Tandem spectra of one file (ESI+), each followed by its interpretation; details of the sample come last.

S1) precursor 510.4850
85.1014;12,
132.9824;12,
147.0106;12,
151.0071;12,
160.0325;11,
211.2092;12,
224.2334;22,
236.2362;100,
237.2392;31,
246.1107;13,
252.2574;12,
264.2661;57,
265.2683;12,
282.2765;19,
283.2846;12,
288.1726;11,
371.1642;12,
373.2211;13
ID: Cer 32:1;O2, C32H63NO3, [M+H]+; ceramide by its class-specific fragments. Retention 11.3 min.
Fragment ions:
- 236.2362 C16H30N+
- 85.1014 C6H13+

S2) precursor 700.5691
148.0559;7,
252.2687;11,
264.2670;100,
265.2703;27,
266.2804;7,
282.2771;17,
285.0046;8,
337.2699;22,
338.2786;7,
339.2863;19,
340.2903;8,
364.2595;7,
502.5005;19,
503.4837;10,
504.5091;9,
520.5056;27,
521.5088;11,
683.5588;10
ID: [M+H]+ of HexCer 18:1;O2/16:0, C40H77NO8 (rule-based lipid annotation). Double-bond positions are not determined. Retention 10.8 min.
Fragment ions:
- 520.5056 C34H66NO2+
- 503.4837 C34H63O2+
- 502.5005 C34H64NO+
- 282.2771 C18H36NO+
- 264.2670 C18H34N+
- 252.2687 C17H34N+

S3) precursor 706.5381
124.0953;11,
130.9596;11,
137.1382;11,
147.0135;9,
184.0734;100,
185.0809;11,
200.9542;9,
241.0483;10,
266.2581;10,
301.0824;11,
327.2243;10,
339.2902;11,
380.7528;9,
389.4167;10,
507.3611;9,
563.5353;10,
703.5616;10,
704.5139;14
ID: Lipid: PC 30:0 (C38H76NO8P, [M+H]+). Only the total of carbons and double bonds is known. Retention 12.0 min.
Fragment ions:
- 389.4167 C28H53+
- 339.2902 C21H39O3+
- 301.0824 C13H18O6P+
- 185.0809 C9H13O4+

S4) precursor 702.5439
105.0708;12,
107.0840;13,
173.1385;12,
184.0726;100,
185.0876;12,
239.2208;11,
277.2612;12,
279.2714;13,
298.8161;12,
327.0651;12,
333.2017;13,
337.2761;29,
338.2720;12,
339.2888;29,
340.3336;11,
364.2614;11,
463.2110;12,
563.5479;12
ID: Ion formula probably C39H77NO7P+. Retention 11.8 min.
Fragment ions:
- 339.2888 C21H39O3+
- 105.0708 C8H9+

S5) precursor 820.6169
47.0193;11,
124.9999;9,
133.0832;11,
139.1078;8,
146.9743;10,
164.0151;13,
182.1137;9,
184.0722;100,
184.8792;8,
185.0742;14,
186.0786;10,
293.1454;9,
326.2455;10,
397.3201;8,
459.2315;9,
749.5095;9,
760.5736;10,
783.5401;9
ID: [M+H]+ of PC O-40:6, C48H86NO7P (rule-based lipid annotation). Only the total of carbons and double bonds is known. Retention 11.8 min.
Fragment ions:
- 760.5736 C46H81O6P+•
- 124.9999 C2H6O4P+

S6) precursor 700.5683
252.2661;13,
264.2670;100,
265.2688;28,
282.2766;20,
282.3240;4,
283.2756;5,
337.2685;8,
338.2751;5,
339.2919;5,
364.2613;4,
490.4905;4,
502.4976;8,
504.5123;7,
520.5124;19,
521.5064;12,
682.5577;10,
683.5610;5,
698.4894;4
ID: [M+H]+ of HexCer 18:1;O2/16:0, C40H77NO8 (rule-based lipid annotation). Retention 10.9 min.
Fragment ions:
- 682.5577 C40H76NO7+ (loss of H2O)
- 521.5064 C38H65+
- 504.5123 C34H66NO+
- 502.4976 C34H64NO+
- 264.2670 C18H34N+

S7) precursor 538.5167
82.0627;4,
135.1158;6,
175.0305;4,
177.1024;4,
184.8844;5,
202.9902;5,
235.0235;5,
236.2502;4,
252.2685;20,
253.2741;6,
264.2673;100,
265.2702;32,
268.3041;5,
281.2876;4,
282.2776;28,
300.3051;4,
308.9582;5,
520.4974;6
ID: Head-group and chain ions give ceramide: Cer 18:1;O2/16:0, C34H67NO3, [M+H]+. Double-bond positions are not determined. Retention 12.5 min.
Fragment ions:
- 282.2776 C18H36NO+
- 264.2673 C18H34N+
- 252.2685 C17H34N+
- 135.1158 C10H15+

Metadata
Sample origin: Homo sapiens
Mass spectrometer: maXis
Run details: material: sputum; method: C18 reversed-phase, positive ESI, maXis qTOF
Study: Cross Sectional CF Sputum Samples
Keywords: cystic fibrosis, sputum
